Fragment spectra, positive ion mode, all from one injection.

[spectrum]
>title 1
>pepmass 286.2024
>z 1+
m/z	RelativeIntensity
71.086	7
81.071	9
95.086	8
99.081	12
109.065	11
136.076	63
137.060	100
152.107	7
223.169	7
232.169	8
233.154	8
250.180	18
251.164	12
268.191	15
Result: Composition C15H28NO4+; not identified further. (p = 1.00). RT = 2336 s.
Assigned peaks: m/z 71.086 C5H11+; m/z 81.071 C6H9+; m/z 95.086 C7H11+ (C8H17NO4 lost); m/z 99.081 C6H11O+ (C9H17NO3 lost); m/z 109.065 C7H9O+ (C8H19NO3 lost); m/z 136.076 C8H10NO+ (C7H18O3 lost); m/z 137.060 C8H9O2+ (C7H19NO2 lost); m/z 152.107 C9H14NO+ (C6H14O3 lost); m/z 223.169 C14H23O2+ (CH5NO2 lost); m/z 232.169 C15H22NO+ (3 H2O lost); m/z 233.154 C15H21O2+ (2 H2O + NH3 lost); m/z 250.180 C15H24NO2+ (2 H2O lost); m/z 251.164 C15H23O3+ (H2O + NH3 lost); m/z 268.191 C15H26NO3+ (H2O lost)

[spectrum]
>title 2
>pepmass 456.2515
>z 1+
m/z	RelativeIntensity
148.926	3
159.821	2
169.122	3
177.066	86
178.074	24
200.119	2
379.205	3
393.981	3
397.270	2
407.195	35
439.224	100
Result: Composition C25H34N3O5+; not identified further. (p = 0.99). RT = 2338 s.
Assigned peaks: m/z 177.066 C9H9N2O2+; m/z 178.074 C9H10N2O2+•; m/z 407.195 C24H27N2O4+ (CH7NO lost); m/z 439.224 C25H31N2O5+ (NH3 lost)

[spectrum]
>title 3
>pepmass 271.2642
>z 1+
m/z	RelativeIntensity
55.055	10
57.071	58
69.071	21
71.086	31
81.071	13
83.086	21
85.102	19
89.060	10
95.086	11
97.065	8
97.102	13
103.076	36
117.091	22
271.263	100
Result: C17H35O2+; most likely C17H34O2 as [M+H]+. No structure assigned. Likely class: Fatty Acyls. (p = 0.98). RT = 2338 s.
Chance of each structure for C17H34O2 [M+H]+: Methyl hexadecanoate, CCCCCCCCCCCCCCCC(=O)OC (38%); something else (62%)
Assigned peaks: m/z 55.055 C4H7+; m/z 57.071 C4H9+; m/z 69.071 C5H9+; m/z 71.086 C5H11+; m/z 81.071 C6H9+ (C11H26O2 lost); m/z 83.086 C6H11+ (C11H24O2 lost); m/z 85.102 C6H13+ (C11H22O2 lost); m/z 95.086 C7H11+ (C10H24O2 lost); m/z 97.065 C6H9O+ (C11H26O lost); m/z 97.102 C7H13+ (C10H22O2 lost); m/z 103.076 C5H11O2+ (C12H24 lost); m/z 117.091 C6H13O2+ (C11H22 lost); m/z 271.263 C17H35O2+ precursor

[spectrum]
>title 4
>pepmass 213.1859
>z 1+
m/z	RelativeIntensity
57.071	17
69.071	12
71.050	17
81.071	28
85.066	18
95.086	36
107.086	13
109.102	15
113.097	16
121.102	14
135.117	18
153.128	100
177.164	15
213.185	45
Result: C13H25O2+; most likely C13H24O2 as [M+H]+. No structure assigned. (p = 0.88). RT = 2332 s.
Assigned peaks: m/z 57.071 C4H9+ (C9H16O2 lost); m/z 69.071 C5H9+ (C8H16O2 lost); m/z 71.050 C4H7O+ (C9H18O lost); m/z 81.071 C6H9+ (C7H16O2 lost); m/z 85.066 C5H9O+ (C8H16O lost); m/z 95.086 C7H11+ (C6H14O2 lost); m/z 107.086 C8H11+ (C5H14O2 lost); m/z 109.102 C8H13+ (C5H12O2 lost); m/z 113.097 C7H13O+ (C6H12O lost); m/z 135.117 C10H15+ (C3H10O2 lost); m/z 153.128 C10H17O+ (C3H8O lost); m/z 177.164 C13H21+ (2 H2O lost); m/z 213.185 C13H25O2+ precursor

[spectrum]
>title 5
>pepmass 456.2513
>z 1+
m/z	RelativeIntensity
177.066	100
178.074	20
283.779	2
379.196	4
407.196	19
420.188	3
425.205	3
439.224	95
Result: Composition C25H34N3O5+; not identified further. (p = 0.99). RT = 2339 s.
Assigned peaks: m/z 177.066 C9H9N2O2+; m/z 178.074 C9H10N2O2+•; m/z 407.196 C24H27N2O4+ (CH7NO lost); m/z 439.224 C25H31N2O5+ (NH3 lost)

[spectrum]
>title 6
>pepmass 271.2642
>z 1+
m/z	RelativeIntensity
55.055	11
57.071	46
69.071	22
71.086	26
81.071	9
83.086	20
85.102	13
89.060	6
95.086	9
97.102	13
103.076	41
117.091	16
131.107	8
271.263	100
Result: C17H35O2+; most likely C17H34O2 as [M+H]+. No structure assigned. Likely class: Fatty Acyls. (p = 0.99). RT = 2336 s.
Chance of each structure for C17H34O2 [M+H]+: Methyl hexadecanoate, CCCCCCCCCCCCCCCC(=O)OC (38%); something else (62%)
Assigned peaks: m/z 55.055 C4H7+; m/z 57.071 C4H9+; m/z 69.071 C5H9+; m/z 71.086 C5H11+; m/z 81.071 C6H9+ (C11H26O2 lost); m/z 83.086 C6H11+ (C11H24O2 lost); m/z 85.102 C6H13+ (C11H22O2 lost); m/z 95.086 C7H11+ (C10H24O2 lost); m/z 97.102 C7H13+ (C10H22O2 lost); m/z 103.076 C5H11O2+ (C12H24 lost); m/z 117.091 C6H13O2+ (C11H22 lost); m/z 131.107 C7H15O2+ (C10H20 lost); m/z 271.263 C17H35O2+ precursor

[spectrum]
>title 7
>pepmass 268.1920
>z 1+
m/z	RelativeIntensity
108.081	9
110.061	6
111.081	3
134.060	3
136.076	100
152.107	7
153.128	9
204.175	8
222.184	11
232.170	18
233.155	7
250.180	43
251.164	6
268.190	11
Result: Composition C15H26NO3+; not identified further. (p = 1.00). RT = 2332 s.
Assigned peaks: m/z 108.081 C7H10N+ (C8H16O3 lost); m/z 110.061 C6H8NO+ (C9H18O2 lost); m/z 136.076 C8H10NO+ (C7H16O2 lost); m/z 152.107 C9H14NO+ (C6H12O2 lost); m/z 153.128 C10H17O+ (C5H9NO2 lost); m/z 204.175 C14H22N+ (CH2O2 + H2O lost); m/z 232.170 C15H22NO+ (2 H2O lost); m/z 233.155 C15H21O2+ (H2O + NH3 lost); m/z 250.180 C15H24NO2+ (H2O lost); m/z 251.164 C15H23O3+ (NH3 lost); m/z 268.190 C15H26NO3+ precursor

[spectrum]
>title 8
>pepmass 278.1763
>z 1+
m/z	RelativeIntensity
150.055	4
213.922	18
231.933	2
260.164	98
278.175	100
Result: Composition C16H24NO3+; not identified further. (p = 0.98). RT = 2332 s.
Chance of each structure for C16H23NO3 [M+H]+: Neohuperzinine, CC1CC2C(=O)C(O)C3=CCCN4CCCC32C4(O)C1 (14%); CC1CC2C(=O)C(O)=C3CCCN4CCCC2(O)C34C1 (10%); CC1CC2(O)N3CCC=C4C(O)CC(C1=O)C42CCC3 (7%); O=C1CC2CC3CC14C(O)CCN1CCCC24C1(O)C3 (4%); something else (65%)
Assigned peaks: m/z 260.164 C16H22NO2+ (H2O lost); m/z 278.175 C16H24NO3+ precursor

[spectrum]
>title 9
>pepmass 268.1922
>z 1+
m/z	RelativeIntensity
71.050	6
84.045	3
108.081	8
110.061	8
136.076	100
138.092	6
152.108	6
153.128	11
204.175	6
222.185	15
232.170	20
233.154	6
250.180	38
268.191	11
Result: Composition C15H26NO3+; not identified further. (p = 1.00). RT = 2330 s.
Assigned peaks: m/z 71.050 C4H7O+ (C11H19NO2 lost); m/z 108.081 C7H10N+ (C8H16O3 lost); m/z 110.061 C6H8NO+ (C9H18O2 lost); m/z 136.076 C8H10NO+ (C7H16O2 lost); m/z 138.092 C8H12NO+ (C7H14O2 lost); m/z 152.108 C9H14NO+ (C6H12O2 lost); m/z 153.128 C10H17O+ (C5H9NO2 lost); m/z 204.175 C14H22N+ (CH2O2 + H2O lost); m/z 222.185 C14H24NO+ (CH2O2 lost); m/z 232.170 C15H22NO+ (2 H2O lost); m/z 233.154 C15H21O2+ (H2O + NH3 lost); m/z 250.180 C15H24NO2+ (H2O lost); m/z 268.191 C15H26NO3+ precursor

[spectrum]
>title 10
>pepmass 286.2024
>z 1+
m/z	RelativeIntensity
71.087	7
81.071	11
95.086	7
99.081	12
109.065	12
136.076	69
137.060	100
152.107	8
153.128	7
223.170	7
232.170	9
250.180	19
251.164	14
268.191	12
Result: Composition C15H28NO4+; not identified further. (p = 1.00). RT = 2337 s.
Assigned peaks: m/z 71.087 C5H11+; m/z 81.071 C6H9+; m/z 95.086 C7H11+ (C8H17NO4 lost); m/z 99.081 C6H11O+ (C9H17NO3 lost); m/z 109.065 C7H9O+ (C8H19NO3 lost); m/z 136.076 C8H10NO+ (C7H18O3 lost); m/z 137.060 C8H9O2+ (C7H19NO2 lost); m/z 152.107 C9H14NO+ (C6H14O3 lost); m/z 153.128 C10H17O+ (C5H11NO3 lost); m/z 223.170 C14H23O2+ (CH5NO2 lost); m/z 232.170 C15H22NO+ (3 H2O lost); m/z 250.180 C15H24NO2+ (2 H2O lost); m/z 251.164 C15H23O3+ (H2O + NH3 lost); m/z 268.191 C15H26NO3+ (H2O lost)

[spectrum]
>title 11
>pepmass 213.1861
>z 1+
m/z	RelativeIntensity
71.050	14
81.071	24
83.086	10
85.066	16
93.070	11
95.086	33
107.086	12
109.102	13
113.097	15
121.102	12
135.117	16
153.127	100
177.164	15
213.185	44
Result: C13H25O2+; most likely C13H24O2 as [M+H]+. No structure assigned. (p = 0.88). RT = 2331 s.
Assigned peaks: m/z 71.050 C4H7O+ (C9H18O lost); m/z 81.071 C6H9+ (C7H16O2 lost); m/z 83.086 C6H11+ (C7H14O2 lost); m/z 85.066 C5H9O+ (C8H16O lost); m/z 93.070 C7H9+ (C6H16O2 lost); m/z 95.086 C7H11+ (C6H14O2 lost); m/z 107.086 C8H11+ (C5H14O2 lost); m/z 109.102 C8H13+ (C5H12O2 lost); m/z 113.097 C7H13O+ (C6H12O lost); m/z 135.117 C10H15+ (C3H10O2 lost); m/z 153.127 C10H17O+ (C3H8O lost); m/z 177.164 C13H21+ (2 H2O lost); m/z 213.185 C13H25O2+ precursor

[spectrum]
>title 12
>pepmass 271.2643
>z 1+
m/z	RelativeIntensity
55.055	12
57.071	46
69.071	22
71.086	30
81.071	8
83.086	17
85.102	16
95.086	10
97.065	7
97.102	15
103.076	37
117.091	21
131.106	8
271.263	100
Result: C17H35O2+; most likely C17H34O2 as [M+H]+. No structure assigned. Likely class: Fatty Acyls. (p = 0.99). RT = 2332 s.
Chance of each structure for C17H34O2 [M+H]+: Methyl hexadecanoate, CCCCCCCCCCCCCCCC(=O)OC (38%); something else (62%)
Assigned peaks: m/z 55.055 C4H7+; m/z 57.071 C4H9+; m/z 69.071 C5H9+; m/z 71.086 C5H11+; m/z 81.071 C6H9+ (C11H26O2 lost); m/z 83.086 C6H11+ (C11H24O2 lost); m/z 85.102 C6H13+ (C11H22O2 lost); m/z 95.086 C7H11+ (C10H24O2 lost); m/z 97.065 C6H9O+ (C11H26O lost); m/z 97.102 C7H13+ (C10H22O2 lost); m/z 103.076 C5H11O2+ (C12H24 lost); m/z 117.091 C6H13O2+ (C11H22 lost); m/z 131.106 C7H15O2+ (C10H20 lost); m/z 271.263 C17H35O2+ precursor

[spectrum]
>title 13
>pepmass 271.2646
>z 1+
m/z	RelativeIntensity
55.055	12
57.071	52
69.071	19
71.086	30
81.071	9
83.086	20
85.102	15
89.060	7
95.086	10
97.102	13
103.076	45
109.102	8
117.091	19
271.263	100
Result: C17H35O2+; most likely C17H34O2 as [M+H]+. No structure assigned. Likely class: Fatty Acyls. (p = 0.99). RT = 2330 s.
Chance of each structure for C17H34O2 [M+H]+: Methyl hexadecanoate, CCCCCCCCCCCCCCCC(=O)OC (38%); something else (62%)
Assigned peaks: m/z 55.055 C4H7+; m/z 57.071 C4H9+; m/z 69.071 C5H9+; m/z 71.086 C5H11+; m/z 81.071 C6H9+ (C11H26O2 lost); m/z 83.086 C6H11+ (C11H24O2 lost); m/z 85.102 C6H13+ (C11H22O2 lost); m/z 95.086 C7H11+ (C10H24O2 lost); m/z 97.102 C7H13+ (C10H22O2 lost); m/z 103.076 C5H11O2+ (C12H24 lost); m/z 109.102 C8H13+ (C9H22O2 lost); m/z 117.091 C6H13O2+ (C11H22 lost); m/z 271.263 C17H35O2+ precursor

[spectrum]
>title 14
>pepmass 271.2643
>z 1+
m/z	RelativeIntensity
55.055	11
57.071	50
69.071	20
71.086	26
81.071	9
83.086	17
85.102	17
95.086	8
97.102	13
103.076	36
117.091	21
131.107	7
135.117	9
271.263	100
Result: C17H35O2+; most likely C17H34O2 as [M+H]+. No structure assigned. Likely class: Fatty Acyls. (p = 0.99). RT = 2333 s.
Chance of each structure for C17H34O2 [M+H]+: Methyl hexadecanoate, CCCCCCCCCCCCCCCC(=O)OC (38%); something else (62%)
Assigned peaks: m/z 55.055 C4H7+; m/z 57.071 C4H9+; m/z 69.071 C5H9+; m/z 71.086 C5H11+; m/z 81.071 C6H9+ (C11H26O2 lost); m/z 83.086 C6H11+ (C11H24O2 lost); m/z 85.102 C6H13+ (C11H22O2 lost); m/z 95.086 C7H11+ (C10H24O2 lost); m/z 97.102 C7H13+ (C10H22O2 lost); m/z 103.076 C5H11O2+ (C12H24 lost); m/z 117.091 C6H13O2+ (C11H22 lost); m/z 131.107 C7H15O2+ (C10H20 lost); m/z 135.117 C10H15+ (C7H20O2 lost); m/z 271.263 C17H35O2+ precursor

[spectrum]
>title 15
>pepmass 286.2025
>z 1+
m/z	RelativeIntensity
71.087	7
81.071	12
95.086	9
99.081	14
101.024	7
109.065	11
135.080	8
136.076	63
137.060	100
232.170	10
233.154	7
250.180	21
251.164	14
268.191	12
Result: Composition C15H28NO4+; not identified further. (p = 1.00). RT = 2340 s.
Assigned peaks: m/z 71.087 C5H11+; m/z 81.071 C6H9+; m/z 95.086 C7H11+ (C8H17NO4 lost); m/z 99.081 C6H11O+ (C9H17NO3 lost); m/z 101.024 C4H5O3+ (C11H23NO lost); m/z 109.065 C7H9O+ (C8H19NO3 lost); m/z 135.080 C9H11O+ (C6H17NO3 lost); m/z 136.076 C8H10NO+ (C7H18O3 lost); m/z 137.060 C8H9O2+ (C7H19NO2 lost); m/z 232.170 C15H22NO+ (3 H2O lost); m/z 233.154 C15H21O2+ (2 H2O + NH3 lost); m/z 250.180 C15H24NO2+ (2 H2O lost); m/z 251.164 C15H23O3+ (H2O + NH3 lost); m/z 268.191 C15H26NO3+ (H2O lost)

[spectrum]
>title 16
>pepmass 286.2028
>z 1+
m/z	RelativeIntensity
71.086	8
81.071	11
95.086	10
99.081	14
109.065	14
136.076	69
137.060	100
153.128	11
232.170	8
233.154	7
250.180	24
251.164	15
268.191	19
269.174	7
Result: Composition C15H28NO4+; not identified further. (p = 1.00). RT = 2330 s.
Assigned peaks: m/z 71.086 C5H11+; m/z 81.071 C6H9+; m/z 95.086 C7H11+ (C8H17NO4 lost); m/z 99.081 C6H11O+ (C9H17NO3 lost); m/z 109.065 C7H9O+ (C8H19NO3 lost); m/z 136.076 C8H10NO+ (C7H18O3 lost); m/z 137.060 C8H9O2+ (C7H19NO2 lost); m/z 153.128 C10H17O+ (C5H11NO3 lost); m/z 232.170 C15H22NO+ (3 H2O lost); m/z 233.154 C15H21O2+ (2 H2O + NH3 lost); m/z 250.180 C15H24NO2+ (2 H2O lost); m/z 251.164 C15H23O3+ (H2O + NH3 lost); m/z 268.191 C15H26NO3+ (H2O lost); m/z 269.174 C15H25O4+ (NH3 lost)

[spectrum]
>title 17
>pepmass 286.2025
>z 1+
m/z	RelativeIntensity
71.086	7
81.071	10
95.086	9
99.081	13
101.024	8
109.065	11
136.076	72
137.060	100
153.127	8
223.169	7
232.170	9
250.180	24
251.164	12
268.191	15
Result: Composition C15H28NO4+; not identified further. (p = 1.00). RT = 2333 s.
Assigned peaks: m/z 71.086 C5H11+; m/z 81.071 C6H9+; m/z 95.086 C7H11+ (C8H17NO4 lost); m/z 99.081 C6H11O+ (C9H17NO3 lost); m/z 101.024 C4H5O3+ (C11H23NO lost); m/z 109.065 C7H9O+ (C8H19NO3 lost); m/z 136.076 C8H10NO+ (C7H18O3 lost); m/z 137.060 C8H9O2+ (C7H19NO2 lost); m/z 153.127 C10H17O+ (C5H11NO3 lost); m/z 223.169 C14H23O2+ (CH5NO2 lost); m/z 232.170 C15H22NO+ (3 H2O lost); m/z 250.180 C15H24NO2+ (2 H2O lost); m/z 251.164 C15H23O3+ (H2O + NH3 lost); m/z 268.191 C15H26NO3+ (H2O lost)

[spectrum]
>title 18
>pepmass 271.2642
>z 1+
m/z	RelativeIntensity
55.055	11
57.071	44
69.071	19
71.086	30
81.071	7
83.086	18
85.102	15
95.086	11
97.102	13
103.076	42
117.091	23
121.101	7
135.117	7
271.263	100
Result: C17H35O2+; most likely C17H34O2 as [M+H]+. No structure assigned. Likely class: Fatty Acyls. (p = 0.99). RT = 2340 s.
Chance of each structure for C17H34O2 [M+H]+: Methyl hexadecanoate, CCCCCCCCCCCCCCCC(=O)OC (38%); something else (62%)
Assigned peaks: m/z 55.055 C4H7+; m/z 57.071 C4H9+; m/z 69.071 C5H9+; m/z 71.086 C5H11+; m/z 81.071 C6H9+ (C11H26O2 lost); m/z 83.086 C6H11+ (C11H24O2 lost); m/z 85.102 C6H13+ (C11H22O2 lost); m/z 95.086 C7H11+ (C10H24O2 lost); m/z 97.102 C7H13+ (C10H22O2 lost); m/z 103.076 C5H11O2+ (C12H24 lost); m/z 117.091 C6H13O2+ (C11H22 lost); m/z 121.101 C9H13+ (C8H22O2 lost); m/z 135.117 C10H15+ (C7H20O2 lost); m/z 271.263 C17H35O2+ precursor

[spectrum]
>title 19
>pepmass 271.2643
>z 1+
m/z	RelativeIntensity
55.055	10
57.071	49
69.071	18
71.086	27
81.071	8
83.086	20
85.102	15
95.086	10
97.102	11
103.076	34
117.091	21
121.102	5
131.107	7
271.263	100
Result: C17H35O2+; most likely C17H34O2 as [M+H]+. No structure assigned. Likely class: Fatty Acyls. (p = 0.99). RT = 2334 s.
Chance of each structure for C17H34O2 [M+H]+: Methyl hexadecanoate, CCCCCCCCCCCCCCCC(=O)OC (38%); something else (62%)
Assigned peaks: m/z 55.055 C4H7+; m/z 57.071 C4H9+; m/z 69.071 C5H9+; m/z 71.086 C5H11+; m/z 81.071 C6H9+ (C11H26O2 lost); m/z 83.086 C6H11+ (C11H24O2 lost); m/z 85.102 C6H13+ (C11H22O2 lost); m/z 95.086 C7H11+ (C10H24O2 lost); m/z 97.102 C7H13+ (C10H22O2 lost); m/z 103.076 C5H11O2+ (C12H24 lost); m/z 117.091 C6H13O2+ (C11H22 lost); m/z 121.102 C9H13+ (C8H22O2 lost); m/z 131.107 C7H15O2+ (C10H20 lost); m/z 271.263 C17H35O2+ precursor

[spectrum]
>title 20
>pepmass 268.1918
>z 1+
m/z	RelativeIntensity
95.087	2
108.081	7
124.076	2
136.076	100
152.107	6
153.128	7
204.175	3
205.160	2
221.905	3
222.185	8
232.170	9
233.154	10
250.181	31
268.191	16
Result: Composition C15H26NO3+; not identified further. (p = 1.00). RT = 2335 s.
Assigned peaks: m/z 108.081 C7H10N+ (C8H16O3 lost); m/z 136.076 C8H10NO+ (C7H16O2 lost); m/z 152.107 C9H14NO+ (C6H12O2 lost); m/z 153.128 C10H17O+ (C5H9NO2 lost); m/z 222.185 C14H24NO+ (CH2O2 lost); m/z 232.170 C15H22NO+ (2 H2O lost); m/z 233.154 C15H21O2+ (H2O + NH3 lost); m/z 250.181 C15H24NO2+ (H2O lost); m/z 268.191 C15H26NO3+ precursor

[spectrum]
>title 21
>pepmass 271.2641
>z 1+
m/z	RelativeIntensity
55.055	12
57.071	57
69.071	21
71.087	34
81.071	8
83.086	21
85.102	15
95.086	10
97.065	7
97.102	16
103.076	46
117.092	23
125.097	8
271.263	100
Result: C17H35O2+; most likely C17H34O2 as [M+H]+. No structure assigned. Likely class: Fatty Acyls. (p = 0.99). RT = 2337 s.
Chance of each structure for C17H34O2 [M+H]+: Methyl hexadecanoate, CCCCCCCCCCCCCCCC(=O)OC (38%); something else (62%)
Assigned peaks: m/z 55.055 C4H7+; m/z 57.071 C4H9+; m/z 69.071 C5H9+; m/z 71.087 C5H11+; m/z 81.071 C6H9+ (C11H26O2 lost); m/z 83.086 C6H11+ (C11H24O2 lost); m/z 85.102 C6H13+ (C11H22O2 lost); m/z 95.086 C7H11+ (C10H24O2 lost); m/z 97.065 C6H9O+ (C11H26O lost); m/z 97.102 C7H13+ (C10H22O2 lost); m/z 103.076 C5H11O2+ (C12H24 lost); m/z 117.092 C6H13O2+ (C11H22 lost); m/z 125.097 C8H13O+ (C9H22O lost); m/z 271.263 C17H35O2+ precursor

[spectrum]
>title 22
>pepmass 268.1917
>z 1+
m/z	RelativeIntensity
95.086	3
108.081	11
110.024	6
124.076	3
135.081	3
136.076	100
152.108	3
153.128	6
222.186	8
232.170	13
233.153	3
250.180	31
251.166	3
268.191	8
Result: Composition C15H26NO3+; not identified further. (p = 1.00). RT = 2339 s.
Assigned peaks: m/z 108.081 C7H10N+ (C8H16O3 lost); m/z 110.024 C5H4NO2+ (C10H22O lost); m/z 136.076 C8H10NO+ (C7H16O2 lost); m/z 153.128 C10H17O+ (C5H9NO2 lost); m/z 222.186 C14H24NO+ (CH2O2 lost); m/z 232.170 C15H22NO+ (2 H2O lost); m/z 250.180 C15H24NO2+ (H2O lost); m/z 268.191 C15H26NO3+ precursor

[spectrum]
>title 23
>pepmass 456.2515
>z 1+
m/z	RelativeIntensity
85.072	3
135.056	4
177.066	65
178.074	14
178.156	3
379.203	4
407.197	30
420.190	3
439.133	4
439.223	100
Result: Composition C25H34N3O5+; not identified further. (p = 0.98). RT = 2336 s.
Assigned peaks: m/z 177.066 C9H9N2O2+; m/z 178.074 C9H10N2O2+•; m/z 407.197 C24H27N2O4+ (CH7NO lost); m/z 439.223 C25H31N2O5+ (NH3 lost)

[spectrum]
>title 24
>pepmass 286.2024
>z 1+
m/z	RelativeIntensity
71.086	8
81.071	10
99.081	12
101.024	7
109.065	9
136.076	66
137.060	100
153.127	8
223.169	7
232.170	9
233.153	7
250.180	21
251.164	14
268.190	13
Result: Composition C15H28NO4+; not identified further. (p = 1.00). RT = 2335 s.
Assigned peaks: m/z 71.086 C5H11+; m/z 81.071 C6H9+; m/z 99.081 C6H11O+ (C9H17NO3 lost); m/z 101.024 C4H5O3+ (C11H23NO lost); m/z 109.065 C7H9O+ (C8H19NO3 lost); m/z 136.076 C8H10NO+ (C7H18O3 lost); m/z 137.060 C8H9O2+ (C7H19NO2 lost); m/z 153.127 C10H17O+ (C5H11NO3 lost); m/z 223.169 C14H23O2+ (CH5NO2 lost); m/z 232.170 C15H22NO+ (3 H2O lost); m/z 233.153 C15H21O2+ (2 H2O + NH3 lost); m/z 250.180 C15H24NO2+ (2 H2O lost); m/z 251.164 C15H23O3+ (H2O + NH3 lost); m/z 268.190 C15H26NO3+ (H2O lost)

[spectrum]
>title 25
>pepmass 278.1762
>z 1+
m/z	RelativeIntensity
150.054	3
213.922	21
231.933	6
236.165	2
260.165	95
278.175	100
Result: Composition C16H24NO3+; not identified further. (p = 0.93). RT = 2335 s.
Chance of each structure for C16H23NO3 [M+H]+: CC1CC2CC(=O)C3(O)CC4CN5CCCC23C5(C1)O4 (11%); something else (89%)
Assigned peaks: m/z 260.165 C16H22NO2+ (H2O lost); m/z 278.175 C16H24NO3+ precursor

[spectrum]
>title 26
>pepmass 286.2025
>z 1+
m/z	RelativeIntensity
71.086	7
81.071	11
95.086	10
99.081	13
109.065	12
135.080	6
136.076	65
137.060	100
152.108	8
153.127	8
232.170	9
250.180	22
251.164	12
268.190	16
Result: Composition C15H28NO4+; not identified further. (p = 1.00). RT = 2332 s.
Assigned peaks: m/z 71.086 C5H11+; m/z 81.071 C6H9+; m/z 95.086 C7H11+ (C8H17NO4 lost); m/z 99.081 C6H11O+ (C9H17NO3 lost); m/z 109.065 C7H9O+ (C8H19NO3 lost); m/z 135.080 C9H11O+ (C6H17NO3 lost); m/z 136.076 C8H10NO+ (C7H18O3 lost); m/z 137.060 C8H9O2+ (C7H19NO2 lost); m/z 152.108 C9H14NO+ (C6H14O3 lost); m/z 153.127 C10H17O+ (C5H11NO3 lost); m/z 232.170 C15H22NO+ (3 H2O lost); m/z 250.180 C15H24NO2+ (2 H2O lost); m/z 251.164 C15H23O3+ (H2O + NH3 lost); m/z 268.190 C15H26NO3+ (H2O lost)

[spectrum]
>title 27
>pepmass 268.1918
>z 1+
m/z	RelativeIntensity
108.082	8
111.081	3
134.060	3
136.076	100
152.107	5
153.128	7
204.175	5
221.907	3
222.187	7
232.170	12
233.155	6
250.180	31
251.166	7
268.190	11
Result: Composition C15H26NO3+; not identified further. (p = 1.00). RT = 2336 s.
Assigned peaks: m/z 108.082 C7H10N+ (C8H16O3 lost); m/z 136.076 C8H10NO+ (C7H16O2 lost); m/z 152.107 C9H14NO+ (C6H12O2 lost); m/z 153.128 C10H17O+ (C5H9NO2 lost); m/z 204.175 C14H22N+ (CH2O2 + H2O lost); m/z 222.187 C14H24NO+ (CH2O2 lost); m/z 232.170 C15H22NO+ (2 H2O lost); m/z 233.155 C15H21O2+ (H2O + NH3 lost); m/z 250.180 C15H24NO2+ (H2O lost); m/z 251.166 C15H23O3+ (NH3 lost); m/z 268.190 C15H26NO3+ precursor

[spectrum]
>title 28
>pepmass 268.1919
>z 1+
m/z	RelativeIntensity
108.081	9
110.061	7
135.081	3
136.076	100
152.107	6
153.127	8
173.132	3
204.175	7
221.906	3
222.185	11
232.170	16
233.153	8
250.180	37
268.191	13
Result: Composition C15H26NO3+; not identified further. (p = 1.00). RT = 2333 s.
Assigned peaks: m/z 108.081 C7H10N+ (C8H16O3 lost); m/z 110.061 C6H8NO+ (C9H18O2 lost); m/z 136.076 C8H10NO+ (C7H16O2 lost); m/z 152.107 C9H14NO+ (C6H12O2 lost); m/z 153.127 C10H17O+ (C5H9NO2 lost); m/z 204.175 C14H22N+ (CH2O2 + H2O lost); m/z 222.185 C14H24NO+ (CH2O2 lost); m/z 232.170 C15H22NO+ (2 H2O lost); m/z 233.153 C15H21O2+ (H2O + NH3 lost); m/z 250.180 C15H24NO2+ (H2O lost); m/z 268.191 C15H26NO3+ precursor

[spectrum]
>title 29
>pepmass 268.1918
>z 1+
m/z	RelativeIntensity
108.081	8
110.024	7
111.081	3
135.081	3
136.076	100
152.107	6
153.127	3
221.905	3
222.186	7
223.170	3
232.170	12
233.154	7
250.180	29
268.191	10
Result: Composition C15H26NO3+; not identified further. (p = 1.00). RT = 2338 s.
Assigned peaks: m/z 108.081 C7H10N+ (C8H16O3 lost); m/z 110.024 C5H4NO2+ (C10H22O lost); m/z 136.076 C8H10NO+ (C7H16O2 lost); m/z 152.107 C9H14NO+ (C6H12O2 lost); m/z 222.186 C14H24NO+ (CH2O2 lost); m/z 232.170 C15H22NO+ (2 H2O lost); m/z 233.154 C15H21O2+ (H2O + NH3 lost); m/z 250.180 C15H24NO2+ (H2O lost); m/z 268.191 C15H26NO3+ precursor

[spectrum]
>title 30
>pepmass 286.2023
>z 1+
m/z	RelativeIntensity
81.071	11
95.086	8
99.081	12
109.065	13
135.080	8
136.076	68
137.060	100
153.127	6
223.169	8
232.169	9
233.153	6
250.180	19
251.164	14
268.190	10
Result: Composition C15H28NO4+; not identified further. (p = 1.00). RT = 2339 s.
Assigned peaks: m/z 81.071 C6H9+; m/z 95.086 C7H11+ (C8H17NO4 lost); m/z 99.081 C6H11O+ (C9H17NO3 lost); m/z 109.065 C7H9O+ (C8H19NO3 lost); m/z 135.080 C9H11O+ (C6H17NO3 lost); m/z 136.076 C8H10NO+ (C7H18O3 lost); m/z 137.060 C8H9O2+ (C7H19NO2 lost); m/z 153.127 C10H17O+ (C5H11NO3 lost); m/z 223.169 C14H23O2+ (CH5NO2 lost); m/z 232.169 C15H22NO+ (3 H2O lost); m/z 233.153 C15H21O2+ (2 H2O + NH3 lost); m/z 250.180 C15H24NO2+ (2 H2O lost); m/z 251.164 C15H23O3+ (H2O + NH3 lost); m/z 268.190 C15H26NO3+ (H2O lost)

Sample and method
Organism or sample type: Streptomyces coelicolor
MS platform: Diones UltiMate 3000
Preparation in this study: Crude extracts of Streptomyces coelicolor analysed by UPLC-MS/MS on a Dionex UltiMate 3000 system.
Project: Streptomyces data August 2019
